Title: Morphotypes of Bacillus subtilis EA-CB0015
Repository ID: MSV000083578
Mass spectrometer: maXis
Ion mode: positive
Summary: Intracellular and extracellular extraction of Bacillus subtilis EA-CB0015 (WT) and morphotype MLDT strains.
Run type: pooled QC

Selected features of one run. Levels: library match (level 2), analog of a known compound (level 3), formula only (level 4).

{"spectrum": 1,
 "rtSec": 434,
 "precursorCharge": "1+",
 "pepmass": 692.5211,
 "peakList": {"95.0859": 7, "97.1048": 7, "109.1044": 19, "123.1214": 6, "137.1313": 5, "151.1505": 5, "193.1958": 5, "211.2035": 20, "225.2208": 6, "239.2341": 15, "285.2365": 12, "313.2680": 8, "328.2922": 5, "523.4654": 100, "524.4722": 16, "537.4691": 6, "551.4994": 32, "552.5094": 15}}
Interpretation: [M+H]+ of PE 32:0, C37H74NO8P (rule-based lipid annotation).
Peaks: 95.0859: C7H11+ | 193.1958: C14H25+ | 225.2208: C15H29O+ | 524.4722: C32H62NO4+

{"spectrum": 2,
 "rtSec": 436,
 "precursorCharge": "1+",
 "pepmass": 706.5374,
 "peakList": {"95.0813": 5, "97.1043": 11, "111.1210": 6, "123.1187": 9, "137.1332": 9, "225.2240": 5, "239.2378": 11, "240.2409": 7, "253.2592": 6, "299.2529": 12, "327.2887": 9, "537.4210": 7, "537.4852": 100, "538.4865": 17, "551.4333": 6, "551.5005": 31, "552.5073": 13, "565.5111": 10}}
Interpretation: Composition C38H77NO8P+; not identified further. Class: Glycerophospholipids. (p = 0.98).
Peaks: 137.1332: C10H17+ | 225.2240: C15H29O+ | 239.2378: C16H31O+ | 327.2887: C20H39O3+

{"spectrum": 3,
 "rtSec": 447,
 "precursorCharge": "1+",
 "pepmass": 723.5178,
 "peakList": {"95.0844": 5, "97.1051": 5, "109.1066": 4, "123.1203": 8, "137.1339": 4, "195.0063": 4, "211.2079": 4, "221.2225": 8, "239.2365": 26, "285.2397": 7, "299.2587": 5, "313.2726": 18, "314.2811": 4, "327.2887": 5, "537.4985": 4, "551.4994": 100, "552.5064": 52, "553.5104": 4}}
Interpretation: Ion formula probably C38H76O10P+.
Peaks: 95.0844: C7H11+ | 195.0063: C5H8O6P+ | 239.2365: C16H31O+ | 299.2587: C18H35O3+ | 313.2726: C19H37O3+ | 327.2887: C20H39O3+

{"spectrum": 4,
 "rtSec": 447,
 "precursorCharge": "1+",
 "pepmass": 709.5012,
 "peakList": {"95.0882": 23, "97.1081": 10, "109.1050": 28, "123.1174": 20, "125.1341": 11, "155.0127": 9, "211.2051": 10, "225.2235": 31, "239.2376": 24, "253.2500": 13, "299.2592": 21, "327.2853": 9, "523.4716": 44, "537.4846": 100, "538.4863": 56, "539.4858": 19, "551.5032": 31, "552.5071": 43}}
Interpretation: C37H74O10P+; most likely C37H73O10P as [M+H]+. No structure assigned. Class: Glycerophospholipids. (p = 0.93).
Peaks: 123.1174: C9H15+ | 125.1341: C9H17+ | 211.2051: C14H27O+ | 225.2235: C15H29O+ | 239.2376: C16H31O+ | 299.2592: C18H35O3+ | 523.4716: C33H63O4+ | 551.5032: C35H67O4+

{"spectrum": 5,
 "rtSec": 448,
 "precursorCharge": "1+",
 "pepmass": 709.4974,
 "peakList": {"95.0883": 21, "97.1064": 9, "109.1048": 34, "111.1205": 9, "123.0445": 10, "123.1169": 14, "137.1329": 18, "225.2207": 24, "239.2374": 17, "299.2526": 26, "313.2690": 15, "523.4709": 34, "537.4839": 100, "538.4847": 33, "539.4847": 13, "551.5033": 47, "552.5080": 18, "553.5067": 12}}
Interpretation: C37H74O10P+; most likely C37H73O10P as [M+H]+. No structure assigned. Class: Glycerophospholipids. (p = 0.94).
Peaks: 123.0445: C7H7O2+ | 123.1169: C9H15+ | 137.1329: C10H17+ | 225.2207: C15H29O+ | 239.2374: C16H31O+ | 523.4709: C33H63O4+ | 551.5033: C35H67O4+

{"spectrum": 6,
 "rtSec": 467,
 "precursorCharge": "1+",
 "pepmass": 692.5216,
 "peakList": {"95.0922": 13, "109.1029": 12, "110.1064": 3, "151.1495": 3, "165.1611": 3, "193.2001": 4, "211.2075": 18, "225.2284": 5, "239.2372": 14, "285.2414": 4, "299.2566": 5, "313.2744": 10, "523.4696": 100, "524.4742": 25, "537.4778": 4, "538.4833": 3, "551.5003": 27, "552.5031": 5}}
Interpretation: Composition C37H75NO8P+; not identified further. Class: Glycerophospholipids. (p = 0.96).
Peaks: 109.1029: C8H13+ | 211.2075: C14H27O+ | 239.2372: C16H31O+ | 285.2414: C17H33O3+ | 299.2566: C18H35O3+ | 313.2744: C19H37O3+

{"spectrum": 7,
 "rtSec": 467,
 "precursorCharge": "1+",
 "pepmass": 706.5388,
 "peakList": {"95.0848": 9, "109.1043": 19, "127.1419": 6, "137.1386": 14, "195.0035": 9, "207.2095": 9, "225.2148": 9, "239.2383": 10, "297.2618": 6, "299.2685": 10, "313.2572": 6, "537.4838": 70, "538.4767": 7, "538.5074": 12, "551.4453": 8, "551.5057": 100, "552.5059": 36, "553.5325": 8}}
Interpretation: Composition C38H77NO8P+; not identified further. Class: Glycerophospholipids. (p = 0.94).
Peaks: 95.0848: C7H11+ | 207.2095: C15H27+ | 239.2383: C16H31O+ | 551.4453: C30H64O6P+ | 551.5057: C35H67O4+

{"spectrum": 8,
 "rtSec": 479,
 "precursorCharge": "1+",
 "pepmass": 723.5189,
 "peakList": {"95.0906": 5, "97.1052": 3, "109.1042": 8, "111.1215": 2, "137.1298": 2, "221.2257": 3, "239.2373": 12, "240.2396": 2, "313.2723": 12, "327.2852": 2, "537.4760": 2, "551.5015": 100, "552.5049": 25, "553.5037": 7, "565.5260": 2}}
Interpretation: Ion formula probably C38H76O10P+.
Peaks: 239.2373: C16H31O+ | 313.2723: C19H37O3+

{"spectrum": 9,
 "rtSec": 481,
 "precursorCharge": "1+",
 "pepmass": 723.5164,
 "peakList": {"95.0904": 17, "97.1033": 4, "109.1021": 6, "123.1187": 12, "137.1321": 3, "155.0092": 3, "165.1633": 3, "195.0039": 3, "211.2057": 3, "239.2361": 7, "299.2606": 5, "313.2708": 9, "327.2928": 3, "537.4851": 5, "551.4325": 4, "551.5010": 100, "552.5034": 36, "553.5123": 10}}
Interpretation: Ion formula probably C38H76O10P+.
Peaks: 109.1021: C8H13+ | 123.1187: C9H15+ | 239.2361: C16H31O+ | 299.2606: C18H35O3+

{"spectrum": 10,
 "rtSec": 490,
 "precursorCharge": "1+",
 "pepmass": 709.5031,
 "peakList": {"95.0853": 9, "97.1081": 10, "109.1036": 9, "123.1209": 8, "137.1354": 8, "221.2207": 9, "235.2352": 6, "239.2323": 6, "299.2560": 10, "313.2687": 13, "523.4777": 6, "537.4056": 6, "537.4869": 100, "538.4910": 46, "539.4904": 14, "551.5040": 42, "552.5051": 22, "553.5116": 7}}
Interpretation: C37H74O10P+; most likely C37H73O10P as [M+H]+. No structure assigned. Class: Glycerophospholipids. (p = 0.94).
Peaks: 95.0853: C7H11+ | 523.4777: C33H63O4+ | 537.4869: C34H65O4+ | 551.5040: C35H67O4+

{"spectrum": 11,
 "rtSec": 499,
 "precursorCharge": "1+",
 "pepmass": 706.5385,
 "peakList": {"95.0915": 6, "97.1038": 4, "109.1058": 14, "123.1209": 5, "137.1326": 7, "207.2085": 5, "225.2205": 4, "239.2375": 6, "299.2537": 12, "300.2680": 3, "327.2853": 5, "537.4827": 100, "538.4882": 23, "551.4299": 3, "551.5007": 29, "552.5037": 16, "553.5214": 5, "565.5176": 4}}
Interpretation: Composition C38H77NO8P+; not identified further. Class: Glycerophospholipids. (p = 0.98).
Peaks: 137.1326: C10H17+ | 239.2375: C16H31O+ | 553.5214: C35H69O4+

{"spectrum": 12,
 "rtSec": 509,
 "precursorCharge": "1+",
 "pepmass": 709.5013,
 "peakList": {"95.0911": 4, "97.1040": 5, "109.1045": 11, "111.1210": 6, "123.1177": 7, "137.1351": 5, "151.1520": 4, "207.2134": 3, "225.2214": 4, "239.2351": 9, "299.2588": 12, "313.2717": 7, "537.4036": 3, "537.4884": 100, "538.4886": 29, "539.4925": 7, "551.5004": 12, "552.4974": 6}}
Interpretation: C37H74O10P+; most likely C37H73O10P as [M+H]+. No structure assigned. Class: Glycerophospholipids. (p = 0.97).
Peaks: 123.1177: C9H15+ | 225.2214: C15H29O+ | 299.2588: C18H35O3+ | 313.2717: C19H37O3+ | 537.4884: C34H65O4+

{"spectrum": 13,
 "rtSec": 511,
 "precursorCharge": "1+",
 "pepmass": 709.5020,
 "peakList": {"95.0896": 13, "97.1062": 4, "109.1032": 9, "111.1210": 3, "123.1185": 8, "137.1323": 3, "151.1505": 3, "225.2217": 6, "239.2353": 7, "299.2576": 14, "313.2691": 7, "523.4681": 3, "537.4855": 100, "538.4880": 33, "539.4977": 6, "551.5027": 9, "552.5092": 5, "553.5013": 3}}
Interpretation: C37H74O10P+; most likely C37H73O10P as [M+H]+. No structure assigned. Class: Glycerophospholipids. (p = 0.98).
Peaks: 123.1185: C9H15+ | 225.2217: C15H29O+ | 299.2576: C18H35O3+ | 551.5027: C35H67O4+

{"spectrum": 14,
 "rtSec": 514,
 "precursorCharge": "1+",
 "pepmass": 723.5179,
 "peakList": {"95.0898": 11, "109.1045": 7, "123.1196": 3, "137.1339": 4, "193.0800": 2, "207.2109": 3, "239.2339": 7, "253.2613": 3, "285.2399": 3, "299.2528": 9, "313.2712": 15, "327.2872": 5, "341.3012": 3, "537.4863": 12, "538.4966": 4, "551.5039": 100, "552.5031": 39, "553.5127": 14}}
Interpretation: Ion formula probably C38H76O10P+.
Peaks: 137.1339: C10H17+ | 537.4863: C34H65O4+ | 551.5039: C35H67O4+

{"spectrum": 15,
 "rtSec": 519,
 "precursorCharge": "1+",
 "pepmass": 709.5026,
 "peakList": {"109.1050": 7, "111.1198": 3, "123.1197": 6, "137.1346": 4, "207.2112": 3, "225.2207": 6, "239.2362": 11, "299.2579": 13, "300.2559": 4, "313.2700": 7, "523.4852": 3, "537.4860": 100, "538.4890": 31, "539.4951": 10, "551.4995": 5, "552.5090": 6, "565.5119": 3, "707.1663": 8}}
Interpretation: C37H74O10P+; most likely C37H73O10P as [M+H]+. No structure assigned. Class: Glycerophospholipids. (p = 0.96).
Peaks: 225.2207: C15H29O+ | 239.2362: C16H31O+ | 299.2579: C18H35O3+

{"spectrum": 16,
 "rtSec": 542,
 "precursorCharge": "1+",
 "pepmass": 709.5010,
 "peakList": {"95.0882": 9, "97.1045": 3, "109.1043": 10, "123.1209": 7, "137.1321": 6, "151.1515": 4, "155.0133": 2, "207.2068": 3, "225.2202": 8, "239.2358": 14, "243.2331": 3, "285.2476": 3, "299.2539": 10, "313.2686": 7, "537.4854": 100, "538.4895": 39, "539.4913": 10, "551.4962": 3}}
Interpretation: C37H74O10P+; most likely C37H73O10P as [M+H]+. No structure assigned. Class: Glycerophospholipids. (p = 0.97).
Peaks: 137.1321: C10H17+ | 225.2202: C15H29O+ | 239.2358: C16H31O+

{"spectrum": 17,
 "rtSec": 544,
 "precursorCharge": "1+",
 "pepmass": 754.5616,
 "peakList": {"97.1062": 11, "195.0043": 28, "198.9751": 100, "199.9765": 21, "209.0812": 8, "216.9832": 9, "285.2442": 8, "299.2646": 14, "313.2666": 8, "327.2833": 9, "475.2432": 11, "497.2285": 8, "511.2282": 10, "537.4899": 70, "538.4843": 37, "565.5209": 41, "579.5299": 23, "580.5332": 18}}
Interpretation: The ion is best explained as C39H81NO10P+.
Peaks: 195.0043: C5H8O6P+ | 209.0812: C11H13O4+ | 285.2442: C17H33O3+ | 537.4899: C34H65O4+ | 538.4843: C33H64NO4+ | 565.5209: C36H69O4+ | 580.5332: C36H70NO4+

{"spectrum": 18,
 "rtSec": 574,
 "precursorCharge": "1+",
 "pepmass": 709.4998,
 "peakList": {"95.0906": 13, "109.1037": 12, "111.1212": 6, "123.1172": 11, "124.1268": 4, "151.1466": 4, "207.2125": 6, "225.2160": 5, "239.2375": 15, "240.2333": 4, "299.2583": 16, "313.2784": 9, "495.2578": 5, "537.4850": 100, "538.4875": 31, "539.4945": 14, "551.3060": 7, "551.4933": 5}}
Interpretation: C37H74O10P+; most likely C37H73O10P as [M+H]+. No structure assigned. Class: Glycerophospholipids. (p = 0.95).
Peaks: 123.1172: C9H15+ | 207.2125: C15H27+ | 239.2375: C16H31O+ | 299.2583: C18H35O3+

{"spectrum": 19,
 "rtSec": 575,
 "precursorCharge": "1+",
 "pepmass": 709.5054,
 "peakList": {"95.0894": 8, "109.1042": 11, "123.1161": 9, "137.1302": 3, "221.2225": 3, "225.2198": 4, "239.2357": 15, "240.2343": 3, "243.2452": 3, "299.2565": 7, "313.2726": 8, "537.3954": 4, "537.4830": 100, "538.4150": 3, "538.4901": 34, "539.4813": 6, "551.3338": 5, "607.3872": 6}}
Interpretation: C37H74O10P+; most likely C37H73O10P as [M+H]+. No structure assigned. Class: Glycerophospholipids. (p = 0.94).
Peaks: 123.1161: C9H15+ | 239.2357: C16H31O+ | 299.2565: C18H35O3+ | 313.2726: C19H37O3+ | 551.3338: C27H52O9P+

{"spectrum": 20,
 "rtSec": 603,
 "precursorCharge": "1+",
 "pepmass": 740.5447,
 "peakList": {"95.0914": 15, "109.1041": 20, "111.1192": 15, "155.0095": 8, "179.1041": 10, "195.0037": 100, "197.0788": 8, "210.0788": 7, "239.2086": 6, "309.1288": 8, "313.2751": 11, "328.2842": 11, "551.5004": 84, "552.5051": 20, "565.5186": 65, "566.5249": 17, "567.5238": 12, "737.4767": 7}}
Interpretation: Level 3: PG 32:0 | C38H75O10P | [M+NH4]+.
Peaks: 155.0095: C3H8O5P+ | 313.2751: C19H37O3+ | 328.2842: C19H38NO3+ | 565.5186: C36H69O4+

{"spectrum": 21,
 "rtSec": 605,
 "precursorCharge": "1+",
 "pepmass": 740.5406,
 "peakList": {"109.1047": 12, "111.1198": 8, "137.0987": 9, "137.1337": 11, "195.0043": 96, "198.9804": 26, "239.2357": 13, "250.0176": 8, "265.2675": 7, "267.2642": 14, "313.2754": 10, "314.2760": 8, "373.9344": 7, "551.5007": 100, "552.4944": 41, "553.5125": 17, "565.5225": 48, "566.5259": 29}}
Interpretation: PG 32:0, C38H75O10P, [M+NH4]+; phosphatidylglycerol (or its isomer BMP) by its class-specific fragments.
Peaks: 137.1337: C10H17+ | 195.0043: C5H8O6P+ | 198.9804: C7H4O5P+ | 239.2357: C16H31O+ | 313.2754: C19H37O3+ | 565.5225: C36H69O4+

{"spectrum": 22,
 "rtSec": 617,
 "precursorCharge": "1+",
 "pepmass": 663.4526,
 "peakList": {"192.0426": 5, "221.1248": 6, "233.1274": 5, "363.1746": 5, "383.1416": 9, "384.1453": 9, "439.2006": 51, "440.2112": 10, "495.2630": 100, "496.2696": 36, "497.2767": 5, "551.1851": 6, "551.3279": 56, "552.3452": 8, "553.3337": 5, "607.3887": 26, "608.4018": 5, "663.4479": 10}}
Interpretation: Tentative: Tris(2,4-di-tert-butylphenyl)phosphate (C42H63O4P, [M+H]+), CC(C)(C)c1ccc(OP(=O)(Oc2ccc(C(C)(C)C)cc2C(C)(C)C)Oc2ccc(C(C)(C)C)cc2C(C)(C)C)c(C(C)(C)C)c1, or a close isomer. Belongs to Organic acids and derivatives > Organic phosphoric acids and derivatives.
Peaks: 383.1416: C22H24O4P+ | 439.2006: C26H32O4P+ | 495.2630: C30H40O4P+ | 551.3279: C34H48O4P+ | 607.3887: C38H56O4P+ | 663.4479: precursor
